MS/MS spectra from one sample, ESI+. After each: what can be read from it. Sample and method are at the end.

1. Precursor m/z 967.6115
126.0215 15 <C2H8NO3S+> | 208.0634 2 | 302.1421 2 | 323.2731 9 <C24H35+> | 341.2834 14 <C24H37O+> | 466.2976 100 <C26H44NO4S+>
What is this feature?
Ion formula C52H91N2O10S2+; adduct and structure open. Likely class: Steroids and steroid derivatives. Estimated probability 1.00. Observed at 9.2 min.

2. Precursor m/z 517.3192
81.0698 10 | 83.0855 4 | 93.0699 3 | 95.0853 11 <C7H11+> | 105.0697 8 <C8H9+> | 107.0854 8 <C8H11+> | 109.1011 10 <C8H13+> | 119.0855 7 <C9H11+> | 121.1011 5 <C9H13+> | 131.0853 4 <C10H11+> | 133.1012 7 <C10H13+> | 135.1170 6 <C10H15+> | 145.1011 11 <C11H13+> | 147.1167 10 <C11H15+> | 159.1167 13 <C12H15+> | 161.1323 7 <C12H17+> | 173.1327 6 <C13H17+> | 175.1481 3 <C13H19+> | 199.1478 8 <C15H19+> | 201.1640 6 <C15H21+> | 213.1639 22 <C16H21+> | 215.1792 9 <C16H23+> | 227.1795 12 <C17H23+> | 241.1953 11 <C18H25+> | 253.1962 6 <C19H25+> | 255.2109 18 <C19H27+> | 355.1942 5 <C19H31O4S+ loss of C8H18O3> | 365.3203 39 | 369.2095 4 <C20H33O4S+ loss of C7H16O3> | 381.2108 4 | 383.3307 39 | 384.3368 4 | 401.3417 11 | 402.3434 4 | 463.2874 100 <C27H43O4S+ loss of 3 H2O> | 481.2987 8 <C27H45O5S+ loss of 2 H2O>
What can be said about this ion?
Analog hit: 5beta-Cholestane-3alpha,7alpha,12alpha,26-tetrol | CC(CO)CCCC(C)C1CCC2C3C(O)CC4CC(O)CCC4(C)C3CC(O)C12C | [M+H]+ | delta +79.9568 | +O3S. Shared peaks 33, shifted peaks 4. That gives C27H48O7S ([M+H]+). The formula is firmer than the structure. Observed at 9.3 min.

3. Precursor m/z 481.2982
69.0698 10 | 81.0698 20 | 93.0698 9 | 95.0855 26 | 105.0699 13 <C8H9+> | 107.0855 15 <C8H11+> | 109.1012 19 <C8H13+> | 119.0855 14 <C9H11+> | 121.1011 11 <C9H13+> | 131.0856 9 <C10H11+> | 133.1012 13 <C10H13+> | 135.1169 11 <C10H15+> | 145.1012 22 <C11H13+> | 147.1168 15 <C11H15+> | 157.1012 8 <C12H13+> | 159.1169 22 <C12H15+> | 161.1325 11 <C12H17+> | 171.1170 9 <C13H15+> | 173.1327 13 <C13H17+> | 185.1326 8 <C14H17+> | 187.1482 9 <C14H19+> | 199.1482 19 <C15H19+> | 201.1639 13 <C15H21+> | 213.1640 33 <C16H21+> | 215.1797 15 <C16H23+> | 227.1797 27 <C17H23+> | 241.1953 21 <C18H25+> | 253.1954 11 <C19H25+> | 255.2109 31 <C19H27+> | 355.1936 13 | 365.3205 91 | 369.2097 7 | 383.3314 76 <C27H43O+ loss of H2O4S> | 401.3417 15 <C27H45O2+ loss of SO3> | 463.2876 100 <C27H43O4S+ loss of H2O> | 481.2975 7 <C27H45O5S+ precursor>
What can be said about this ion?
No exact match. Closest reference: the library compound, CC(CCCC(C)(O)COS(=O)(=O)O)C1CCC2C3C(O)CC4CC(O)CCC4(C)C3CC(O)C12C ([M+H-2H2O]+ 497.2931), shifted by -15.9949 (-O). 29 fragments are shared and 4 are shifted. That gives C27H45O5S+. The formula is firmer than the structure. Observed at 9.2 min.

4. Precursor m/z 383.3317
67.0540 32 <C5H7+> | 69.0697 61 <C5H9+> | 81.0697 96 <C6H9+> | 83.0854 31 <C6H11+> | 93.0697 40 <C7H9+> | 95.0854 100 <C7H11+> | 105.0699 44 <C8H9+> | 107.0854 72 <C8H11+> | 109.1011 84 <C8H13+> | 119.0855 51 <C9H11+> | 121.1012 43 <C9H13+> | 123.1168 24 <C9H15+> | 131.0856 33 <C10H11+> | 133.1012 52 <C10H13+> | 135.1168 39 <C10H15+> | 145.1013 86 <C11H13+> | 147.1169 63 <C11H15+> | 149.1325 31 <C11H17+> | 159.1170 74 <C12H15+> | 161.1327 40 <C12H17+> | 171.1172 35 <C13H15+> | 173.1327 45 <C13H17+> | 175.1485 27 <C13H19+> | 185.1327 24 <C14H17+ loss of C13H26O> | 187.1484 31 <C14H19+ loss of C13H24O> | 199.1484 50 <C15H19+ loss of C12H24O> | 201.1641 52 <C15H21+ loss of C12H22O> | 213.1642 67 <C16H21+ loss of C11H22O> | 215.1800 46 <C16H23+ loss of C11H20O> | 227.1801 60 <C17H23+ loss of C10H20O> | 241.1958 27 <C18H25+ loss of C9H18O> | 253.1956 43 <C19H25+ loss of C8H18O> | 255.2117 56 <C19H27+ loss of C8H16O> | 281.2278 28 | 365.3215 82 <C27H41+ loss of H2O> | 383.3329 54 <C27H43O+ precursor>
Best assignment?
Ion formula C27H43O+; adduct and structure open. Likely class: Steroids and steroid derivatives. Estimated probability 0.99. Observed at 9.3 min.

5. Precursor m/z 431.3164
81.0698 44 <C6H9+> | 93.0698 25 <C7H9+> | 95.0855 38 <C7H11+> | 105.0698 23 <C8H9+> | 107.0855 39 <C8H11+> | 109.1011 47 <C8H13+> | 119.0855 46 <C9H11+> | 121.1011 36 <C9H13+> | 129.0546 61 <C6H9O3+> | 133.0648 37 <C9H9O+> | 133.1011 29 <C10H13+> | 135.1168 54 <C10H15+> | 145.1012 29 <C11H13+> | 147.1168 39 <C11H15+> | 149.1326 40 <C11H17+> | 159.1169 41 <C12H15+> | 161.1325 47 <C12H17+> | 163.1483 19 <C12H19+> | 173.1327 20 <C13H17+> | 175.1482 32 <C13H19+> | 177.1275 20 <C12H17O+> | 185.1326 22 <C14H17+> | 187.1482 22 <C14H19+> | 199.1481 24 | 201.1638 28 <C15H21+> | 203.1433 29 <C14H19O+> | 211.1485 49 <C16H19+> | 213.1640 26 | 215.1797 49 <C16H23+> | 225.1641 30 | 229.1591 38 <C16H21O+> | 239.1796 22 | 243.1749 20 <C17H23O+ loss of C10H20O3> | 321.2579 81 <C24H33+ loss of C3H10O4> | 339.2685 100 <C24H35O+ loss of C3H8O3> | 431.3157 53 <C27H43O4+ precursor>
Which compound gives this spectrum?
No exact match. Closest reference: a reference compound, CCOC(=O)CCC(C)C1CCC2C3CCC4CC(O)CCC4(C)C3CC(O)C12C ([M+H-H2O]+ 403.3207), shifted by +27.9949 (+CO). 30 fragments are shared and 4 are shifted. Ion formula C27H43O4+. The link is tentative. Observed at 9.2 min.

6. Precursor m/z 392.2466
67.0542 3 | 69.0699 3 | 74.0236 40 <C2H4NO2+> | 75.0263 33 <C3H7S+> | 81.0697 5 <C6H9+> | 83.0855 3 | 91.0543 3 | 93.0697 5 <C7H9+> | 95.0855 5 <C7H11+> | 97.0651 2 | 98.0600 41 <C5H8NO+> | 99.0439 3 | 100.0393 8 <C4H6NO2+> | 102.0549 10 <C4H8NO2+> | 105.0698 3 | 107.0854 5 <C8H11+> | 109.1012 2 | 119.0857 3 | 121.1011 4 <C9H13+> | 131.0161 4 | 133.1013 3 | 135.1168 3 | 144.0655 23 <C6H10NO3+> | 145.1011 7 <C11H13+> | 149.0263 23 <C5H9O3S+> | 154.0863 3 | 159.1169 4 <C12H15+> | 166.0533 100 <C5H12NO3S+> | 190.0553 2 | 208.1336 7 <C12H18NO2+ loss of C7H20O3S> | 264.2330 9 <C17H30NO+ loss of C2H8O4S> | 282.2431 3 | 310.2381 52 <C18H32NO3+ loss of CH6O2S> | 318.2067 26 | 328.2484 29 <C18H34NO4+ loss of CH4OS> | 374.2358 2
What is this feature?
Likely formula C19H37NO5S ([M+H]+, ion C19H38NO5S+). Likely class: Carboxylic acids and derivatives. Estimated probability 0.93. Observed at 9.2 min.
Ranked candidates for C19H37NO5S [M+H]+: 21% CCCCCCCCCCCC(O)CC(=O)NC(CCS(C)=O)C(=O)O (in silico); 79% something else

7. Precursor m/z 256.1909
55.0179 4 <C3H3O+> | 55.0542 19 <C4H7+> | 56.0494 26 <C3H6N+> | 57.0336 5 <C3H5O+ loss of C11H21NO2> | 57.0698 98 <C4H9+ loss of C10H17NO3> | 67.0541 27 <C5H7+ loss of C9H19NO3> | 69.0698 16 <C5H9+ loss of C9H17NO3> | 71.0854 61 <C5H11+ loss of C9H15NO3> | 74.0235 10 <C2H4NO2+ loss of C12H22O> | 74.0600 68 <C3H8NO+ loss of C11H18O2> | 79.0543 6 <C6H7+ loss of C8H19NO3> | 81.0698 53 <C6H9+ loss of C8H17NO3> | 83.0855 7 <C6H11+ loss of C8H15NO3> | 84.0443 4 | 85.0285 6 <C4H5O2+ loss of C10H21NO> | 85.1011 22 <C6H13+ loss of C8H13NO3> | 86.0963 19 <C5H12N+ loss of C9H14O3> | 88.0759 7 <C4H10NO+ loss of C10H16O2> | 91.0541 9 <C7H7+ loss of C7H19NO3> | 93.0701 8 <C7H9+ loss of C7H17NO3> | 95.0486 4 <C6H7O+ loss of C8H19NO2> | 95.0855 73 <C7H11+ loss of C7H15NO3> | 97.0284 5 <C5H5O2+ loss of C9H21NO> | 102.0549 100 <C4H8NO2+ loss of C10H18O> | 105.0701 4 <C8H9+ loss of C6H17NO3> | 130.0654 5 <C9H8N+ loss of C5H18O3> | 139.0763 3 | 144.0448 4 | 155.1427 4 <C10H19O+ loss of C4H7NO2> | 156.1376 3 | 182.0800 3 | 228.0876 4
Best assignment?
Likely formula C14H25NO3 ([M+H]+, ion C14H26NO3+). Likely class: Carboxylic acids and derivatives. Estimated probability 0.90. Observed at 9.1 min.
Ranked candidates for C14H25NO3 [M+H]+: 30% C10-homoserine lactone, CCCCCCCCCC(=O)NC1CCOC1=O; 3% N-oxaldehydoyldodecanamide, CCCCCCCCCCCC(=O)NC(=O)C=O; 67% something else

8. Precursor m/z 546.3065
86.0960 4 <C5H12N+> | 93.0694 4 <C7H9+> | 95.0488 4 <C6H7O+> | 95.0850 4 | 98.0596 29 <C5H8NO+> | 99.0436 4 | 107.0851 5 <C8H11+> | 110.0959 12 <C7H12N+> | 119.0851 4 <C9H11+> | 121.1006 4 <C9H13+> | 126.1272 6 <C8H16N+> | 128.1065 15 <C7H14NO+> | 133.1007 4 | 136.0753 4 | 140.1431 4 <C9H18N+> | 145.1008 8 <C11H13+> | 147.1162 5 <C11H15+> | 154.0858 19 <C8H12NO2+> | 156.1376 5 <C9H18NO+> | 157.1007 5 <C12H13+> | 159.1164 7 <C12H15+> | 171.1167 4 <C13H15+> | 173.1316 4 | 180.1381 9 <C11H18NO+> | 185.1321 5 <C14H17+> | 208.1329 10 <C12H18NO2+> | 239.2114 7 | 240.2149 6 | 267.2063 4 | 310.2011 7 <C17H28NO4+> | 356.2580 7 <C23H34NO2+ loss of C7H10O6> | 382.2744 5 <C25H36NO2+ loss of C5H8O6> | 400.2850 5 <C25H38NO3+ loss of C5H6O5> | 426.2636 8 <C26H36NO4+ loss of C4H8O4> | 444.2743 100 <C26H38NO5+ loss of C4H6O3> | 460.2694 7 <C26H38NO6+ loss of C4H6O2>
Annotation?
Ion formula C30H44NO8+; adduct and structure open. Estimated probability 1.00. Observed at 9.1 min.

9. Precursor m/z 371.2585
81.0697 17 <C6H9+> | 93.0697 12 <C7H9+> | 95.0854 18 <C7H11+> | 101.0595 10 <C5H9O2+> | 105.0698 19 <C8H9+> | 107.0854 14 <C8H11+> | 109.1011 11 <C8H13+> | 119.0855 14 <C9H11+> | 121.1010 10 <C9H13+> | 131.0857 9 <C10H11+> | 133.1011 16 <C10H13+> | 135.1169 8 <C10H15+> | 143.0856 14 <C11H11+> | 145.1012 47 <C11H13+> | 147.1169 100 <C11H15+> | 149.0746 8 | 155.0855 20 <C12H11+> | 157.1013 23 <C12H13+> | 159.1170 32 <C12H15+> | 161.1325 15 <C12H17+> | 169.1015 19 <C13H13+> | 171.1171 17 <C13H15+> | 173.1327 13 <C13H17+ loss of C11H18O3> | 183.1171 16 <C14H15+ loss of C10H20O3> | 185.1328 14 <C14H17+ loss of C10H18O3> | 187.1483 9 <C14H19+ loss of C10H16O3> | 197.1328 50 <C15H17+ loss of C9H18O3> | 199.1484 18 <C15H19+ loss of C9H16O3> | 211.1485 25 <C16H19+ loss of C8H16O3> | 213.1645 14 <C16H21+ loss of C8H14O3> | 225.1646 11 <C17H21+ loss of C7H14O3> | 307.2432 9 <C23H31+ loss of CH2O2 + H2O> | 311.2015 17 <C21H27O2+ loss of C3H8O> | 325.2538 26 <C23H33O+ loss of CH2O2> | 353.2487 30 <C24H33O2+ loss of H2O> | 371.2602 26 <C24H35O3+ precursor>
Annotation?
Ion formula C24H35O3+; adduct and structure open. Likely class: Steroids and steroid derivatives. Estimated probability 1.00. Observed at 9.1 min.

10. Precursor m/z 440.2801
70.0649 43 <C4H8N+> | 74.0597 12 <C3H8NO+> | 81.0333 11 <C5H5O+> | 81.0696 12 <C6H9+> | 93.0698 9 <C7H9+> | 95.0853 26 <C7H11+> | 97.0645 14 <C6H9O+> | 98.0598 100 <C5H8NO+> | 99.0438 17 <C5H7O2+> | 105.0696 12 <C8H9+> | 107.0854 36 <C8H11+> | 110.0962 16 <C7H12N+> | 119.0854 22 <C9H11+> | 120.0806 15 <C8H10N+> | 128.1069 19 <C7H14NO+> | 133.1012 13 <C10H13+> | 145.1012 27 <C11H13+> | 147.1168 13 <C11H15+> | 154.0862 83 <C8H12NO2+> | 157.1012 24 <C12H13+> | 159.1169 31 <C12H15+> | 169.1013 10 <C13H13+> | 171.1170 56 <C13H15+> | 173.1325 15 <C13H17+> | 183.1170 22 <C14H15+> | 185.1328 18 <C14H17+> | 197.1330 11 <C15H17+> | 209.1330 14 <C16H17+> | 211.1488 18 <C16H19+> | 223.1488 17 <C17H19+> | 225.1644 36 <C17H21+> | 229.1553 28 | 239.1800 18 <C18H23+> | 265.1957 20 <C20H25+ loss of C7H13NO4> | 283.2068 55 <C20H27O+ loss of C7H11NO3> | 380.2604 52
What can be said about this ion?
Ion formula C27H38NO4+; adduct and structure open. Estimated probability 0.96. Observed at 9.1 min.

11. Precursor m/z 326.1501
69.0698 11 <C5H9+> | 72.0807 3 | 86.0599 2 | 100.0756 4 | 167.0606 6 <C11H7N2+ loss of C7H13NO3> | 185.0709 100 <C11H9N2O+ loss of C7H11NO2> | 194.0710 3 | 212.0818 28 <C12H10N3O+ loss of C6H10O2> | 213.0658 56 <C12H9N2O2+ loss of C6H11NO> | 224.0818 4 | 262.1337 7 <C17H16N3+ loss of CH2O2 + H2O> | 280.1445 72 <C17H18N3O+ loss of CH2O2> | 308.2943 6 | 326.1494 10 <C18H20N3O3+ precursor>
Which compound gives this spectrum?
Likely formula C18H19N3O3 ([M+H]+, ion C18H20N3O3+). Estimated probability 0.98. Observed at 9.3 min.
Ranked candidates for C18H19N3O3 [M+H]+: 5% CCC(C)C(NC(=O)c1cc2c(cn1)[nH]c1ccccc12)C(=O)O; 4% CC(C)CC(NC(=O)c1nccc2c1[nH]c1ccccc12)C(=O)O (in silico); 3% CC(C)CC(NC(=O)c1cc2c(cn1)[nH]c1ccccc12)C(=O)O; 88% something else

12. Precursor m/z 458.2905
69.0698 10 <C5H9+> | 81.0699 10 <C6H9+> | 93.0699 10 <C7H9+> | 95.0855 10 <C7H11+> | 98.0600 87 <C5H8NO+> | 99.0440 17 <C5H7O2+> | 105.0699 9 <C8H9+> | 107.0855 12 <C8H11+> | 109.0648 46 <C7H9O+> | 110.0964 34 <C7H12N+> | 119.0855 17 <C9H11+> | 128.1070 44 <C7H14NO+> | 131.0856 14 <C10H11+> | 133.1012 13 <C10H13+> | 143.0856 11 <C11H11+> | 145.1013 23 <C11H13+> | 147.1169 11 <C11H15+> | 150.0915 11 <C9H12NO+> | 154.0863 47 <C8H12NO2+> | 157.1013 25 <C12H13+> | 159.1170 26 <C12H15+> | 169.1013 8 <C13H13+> | 171.1170 20 <C13H15+> | 173.1327 10 <C13H17+> | 175.1120 12 <C12H15O+> | 180.1385 18 <C11H18NO+> | 183.1171 13 <C14H15+> | 185.1327 27 <C14H17+> | 189.1276 9 <C13H17O+> | 199.1482 11 <C15H19+> | 208.1333 12 <C12H18NO2+> | 225.1641 21 <C17H21+> | 268.1551 9 <C14H22NO4+ loss of C13H18O> | 283.2062 9 <C20H27O+ loss of C7H13NO4> | 380.2591 19 <C25H34NO2+ loss of C2H6O3> | 398.2694 100 <C25H36NO3+ loss of C2H4O2>
Which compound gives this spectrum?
Ion formula C27H40NO5+; adduct and structure open. Estimated probability 1.00. Observed at 9.1 min.

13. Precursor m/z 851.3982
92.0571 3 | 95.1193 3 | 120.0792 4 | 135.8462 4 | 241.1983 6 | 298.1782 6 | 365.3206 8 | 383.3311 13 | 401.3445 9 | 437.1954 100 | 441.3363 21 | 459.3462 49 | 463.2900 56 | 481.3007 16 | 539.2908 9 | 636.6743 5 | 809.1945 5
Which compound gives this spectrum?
No confident match or formula. Observed at 9.2 min.

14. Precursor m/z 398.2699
69.0696 12 <C5H9+> | 81.0332 9 <C5H5O+> | 81.0695 15 <C6H9+> | 93.0695 15 <C7H9+> | 95.0852 16 <C7H11+> | 98.0597 100 <C5H8NO+> | 105.0695 14 <C8H9+> | 107.0851 20 <C8H11+> | 109.0645 47 <C7H9O+> | 110.0961 32 <C7H12N+> | 119.0852 28 <C9H11+> | 121.1008 9 <C9H13+> | 128.1066 20 <C7H14NO+> | 131.0853 17 <C10H11+> | 133.1009 16 <C10H13+> | 135.0801 10 <C9H11O+> | 136.0755 13 <C8H10NO+> | 143.0853 17 <C11H11+> | 145.1010 36 <C11H13+> | 147.1165 12 <C11H15+> | 150.0912 15 <C9H12NO+> | 154.0860 36 <C8H12NO2+> | 157.1009 28 <C12H13+> | 159.1167 30 <C12H15+> | 169.1011 9 <C13H13+> | 171.1167 22 <C13H15+> | 173.1324 12 <C13H17+> | 175.1116 19 <C12H15O+> | 180.1383 17 <C11H18NO+> | 183.1165 16 <C14H15+> | 185.1324 26 <C14H17+> | 208.1330 13 <C12H18NO2+ loss of C13H18O> | 222.1488 9 <C13H20NO2+ loss of C12H16O> | 225.1637 13 <C17H21+ loss of C8H15NO3> | 380.2591 9 <C25H34NO2+ loss of H2O> | 398.2694 59 <C25H36NO3+ precursor>
Which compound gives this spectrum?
Tentative composition C25H36NO3+. Estimated probability 0.59. Observed at 9.1 min.

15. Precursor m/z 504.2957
69.0699 5 <C5H9+> | 81.0698 6 <C6H9+> | 83.0491 3 | 93.0698 6 <C7H9+> | 95.0491 5 <C6H7O+> | 95.0855 5 <C7H11+> | 98.0600 39 <C5H8NO+> | 99.0441 6 <C5H7O2+> | 105.0699 5 <C8H9+> | 107.0855 5 <C8H11+> | 110.0964 17 <C7H12N+> | 119.0856 6 <C9H11+> | 121.1012 4 | 128.1070 22 <C7H14NO+> | 133.1012 7 <C10H13+> | 143.0856 4 <C11H11+> | 145.1013 9 <C11H13+> | 147.1169 6 <C11H15+> | 154.0863 27 <C8H12NO2+> | 157.1013 7 <C12H13+> | 159.1170 9 <C12H15+> | 171.1171 5 <C13H15+> | 173.1328 4 <C13H17+> | 180.1385 13 <C11H18NO+> | 185.1327 6 <C14H17+> | 187.1484 3 | 208.1335 10 <C12H18NO2+> | 222.1491 3 | 268.1547 13 <C14H22NO4+> | 356.2586 11 <C23H34NO2+ loss of C5H8O5> | 382.2747 6 <C25H36NO2+ loss of C3H6O5> | 400.2855 8 <C25H38NO3+ loss of C3H4O4> | 408.2543 4 | 426.2642 12 <C26H36NO4+ loss of C2H6O3> | 444.2745 100 <C26H38NO5+ loss of C2H4O2> | 504.2955 3 <C28H42NO7+ precursor>
What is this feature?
Likely formula C28H41NO7 ([M+H]+, ion C28H42NO7+). Estimated probability 0.75. Observed at 9.3 min.
Ranked candidates: 18% CC(=O)OC(C)C=CC(=O)NC1CC(C)C(CC=C(C)C=CC2OC3(CC3)CC3(CO3)C2O)OC1C as [M+H]+; 9% Spliceostatin B, C=C1CC(C=CC(C)=CCC2OC(C)C(NC(=O)C=CC(C)OC(C)=O)CC2C)OC(CC(=O)O)C1 as [M+H]+; 3% COC1(C)CC2(CO2)C(O)C(C=CC(C)=CCC2OC(C)C(NC(=O)C=CC(C)OC(C)=O)CC2C)O1 as [M+H-H2O]+; 70% something else

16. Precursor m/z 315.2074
69.0695 7 <C5H9+> | 71.0852 5 <C5H11+> | 95.0852 6 <C7H11+> | 105.0697 4 <C8H9+> | 124.0752 5 <C7H10NO+ loss of C12H17NO> | 130.0647 9 <C9H8N+ loss of C10H19NO2> | 132.0802 5 <C9H10N+ loss of C10H17NO2> | 144.0805 12 <C10H10N+ loss of C9H17NO2> | 156.0805 5 <C11H10N+ loss of C8H17NO2> | 159.0914 38 <C10H11N2+ loss of C9H16O2> | 160.0390 7 <C9H6NO2+ loss of C10H21N> | 168.0803 4 <C12H10N+ loss of C7H17NO2> | 170.0968 5 <C12H12N+ loss of C7H15NO2> | 181.0884 4 | 182.0963 11 <C13H12N+ loss of C6H15NO2> | 184.1115 4 | 196.1118 13 <C14H14N+ loss of C5H13NO2> | 198.1278 7 <C14H16N+ loss of C5H11NO2> | 210.1271 7 <C15H16N+ loss of C4H11NO2> | 216.0878 4 | 224.0583 5 | 224.1439 6 <C16H18N+ loss of C3H9NO2> | 226.0863 23 | 226.1591 7 <C16H20N+ loss of C3H7NO2> | 228.1749 10 <C16H22N+ loss of C3H5NO2> | 238.1589 15 <C17H20N+ loss of C2H7NO2> | 240.0518 5 | 240.1021 4 | 241.0606 4 | 242.1899 7 <C17H24N+ loss of C2H3NO2> | 256.1696 13 <C17H22NO+ loss of C2H5NO> | 271.2166 4 | 283.1079 10 | 298.1805 100 <C19H24NO2+ loss of NH3> | 298.2197 4 | 301.1180 5
What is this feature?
Likely formula C19H26N2O2 ([M+H]+, ion C19H27N2O2+). Estimated probability 0.85. Observed at 9.2 min.

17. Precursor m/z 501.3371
70.0648 9 <C4H8N+> | 81.0695 8 <C6H9+> | 84.0806 5 <C5H10N+> | 95.0852 8 <C7H11+> | 107.0490 4 <C7H7O+> | 107.0852 5 <C8H11+> | 109.1008 7 <C8H13+> | 121.1008 5 <C9H13+> | 126.0214 100 <C2H8NO3S+> | 131.0634 5 <C5H11N2S+> | 133.1011 4 | 135.1165 10 <C10H15+> | 137.0230 5 <C7H5O3+> | 147.1162 5 <C11H15+> | 149.0739 28 <C5H13N2OS+> | 149.1318 9 <C11H17+> | 159.1166 6 <C12H15+> | 161.1311 4 | 163.1477 7 <C12H19+> | 177.1269 6 <C12H17O+> | 187.1488 4 | 191.1426 6 <C13H19O+> | 203.1800 4 | 208.0634 13 <C7H14NO4S+> | 213.1644 6 <C16H21+> | 222.0795 4 <C8H16NO4S+> | 241.1948 5 <C18H25+> | 261.1270 7 | 276.1263 6 <C12H22NO4S+> | 288.1267 4 <C13H22NO4S+> | 290.1417 5 <C13H24NO4S+> | 302.1418 7 <C14H24NO4S+ loss of C12H25NO> | 316.1581 5 <C15H26NO4S+ loss of C11H23NO> | 323.2727 27 <C24H35+ loss of C2H14N2O5S> | 341.2835 45 <C24H37O+ loss of C2H12N2O4S> | 466.2984 85 <C26H44NO4S+ loss of H2O + NH3>
What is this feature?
[M+NH4]+ of C26H45NO5S: Taurolithocholic acid, CC(CCC(=O)NCCS(=O)(=O)O)C1CCC2C3CCC4CC(O)CCC4(C)C3CCC12C, or an isomer much like it. Likely class: Steroids and steroid derivatives. Estimated probability 0.91. Observed at 9.1 min.
Ranked candidates for C26H45NO5S [M+NH4]+: 41% Taurolithocholic acid, CC(CCC(=O)NCCS(=O)(=O)O)C1CCC2C3CCC4CC(O)CCC4(C)C3CCC12C; 3% CC(CCC(=O)NCCS(=O)(=O)O)C1CCC2C3CCC4CC(O)CCC4(C)C3CC(C)C12; 56% something else

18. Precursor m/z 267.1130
57.0696 8 <C4H9+> | 67.0539 5 <C5H7+> | 69.0695 6 <C5H9+ loss of C11H6N2O2> | 96.0803 5 <C6H10N+ loss of C10H5NO2> | 124.0753 26 <C7H10NO+ loss of C9H5NO> | 134.0596 3 | 143.0359 3 | 144.0440 100 <C9H6NO+ loss of C7H9NO> | 155.0601 4 <C10H7N2+ loss of C6H8O2> | 156.0439 4 <C10H6NO+ loss of C6H9NO> | 169.0756 5 <C11H9N2+ loss of C5H6O2> | 172.0391 5 <C10H6NO2+ loss of C6H9N> | 183.0551 9 <C11H7N2O+ loss of C5H8O> | 196.0995 2 | 199.0502 7 <C11H7N2O2+ loss of C5H8> | 211.0501 29 <C12H7N2O2+ loss of C4H8> | 211.1233 7 <C14H15N2+ loss of C2O2> | 224.0580 23 <C13H8N2O2+•> | 224.0948 2 | 225.0660 7 <C13H9N2O2+ loss of C3H6> | 239.1177 5 <C15H15N2O+ loss of CO> | 267.1129 69 <C16H15N2O2+ precursor>
What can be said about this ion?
Ion formula C16H15N2O2+; adduct and structure open. Estimated probability 1.00. Observed at 9.3 min.

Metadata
Organism or sample type: Burkholderia
Mass spectrometer: Orbitrap ID-X
Extract: butanol
Method: Orbitrap ID-X LC-MS/MS
Medium: 2S4G
Project: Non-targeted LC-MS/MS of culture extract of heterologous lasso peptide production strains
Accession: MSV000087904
